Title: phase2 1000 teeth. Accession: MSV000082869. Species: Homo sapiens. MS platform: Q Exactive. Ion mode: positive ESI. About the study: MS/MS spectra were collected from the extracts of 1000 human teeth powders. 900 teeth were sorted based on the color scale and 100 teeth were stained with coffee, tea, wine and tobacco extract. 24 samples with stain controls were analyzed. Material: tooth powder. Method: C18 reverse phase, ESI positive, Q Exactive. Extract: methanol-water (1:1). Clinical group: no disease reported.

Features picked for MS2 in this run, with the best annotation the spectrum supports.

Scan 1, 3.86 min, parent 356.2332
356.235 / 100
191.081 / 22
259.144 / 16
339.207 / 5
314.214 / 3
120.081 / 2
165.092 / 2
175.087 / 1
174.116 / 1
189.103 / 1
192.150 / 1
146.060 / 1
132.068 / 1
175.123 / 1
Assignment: Composition C21H30N3O2+; not identified further.
Peaks: 356.235 C21H30N3O2+ (precursor); 339.207 C21H27N2O2+; 259.144 C15H19N2O2+; 191.081 C10H11N2O2+; 175.087 C10H11N2O+; 165.092 C10H13O2+; 120.081 C8H10N+

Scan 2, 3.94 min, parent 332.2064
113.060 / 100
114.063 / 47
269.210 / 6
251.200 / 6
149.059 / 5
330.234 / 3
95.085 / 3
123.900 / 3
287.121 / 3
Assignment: Unassigned.

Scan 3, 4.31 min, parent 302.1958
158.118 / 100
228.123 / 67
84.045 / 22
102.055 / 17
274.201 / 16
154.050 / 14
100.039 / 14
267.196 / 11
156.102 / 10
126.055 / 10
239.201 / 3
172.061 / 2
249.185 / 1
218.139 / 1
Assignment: Likely formula C15H27NO5 ([M+H]+, ion C15H28NO5+).
Peaks: 274.201 C14H28NO4+; 228.123 C11H18NO4+; 158.118 C8H16NO2+; 156.102 C8H14NO2+; 154.050 C7H8NO3+; 126.055 C6H8NO2+; 102.055 C4H8NO2+; 100.039 C4H6NO2+; 84.045 C4H6NO+

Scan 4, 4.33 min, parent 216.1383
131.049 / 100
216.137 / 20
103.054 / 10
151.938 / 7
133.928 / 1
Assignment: Composition C14H18NO+; not identified further.
Peaks: 216.137 C14H18NO+ (precursor); 131.049 C9H7O+; 103.054 C8H7+
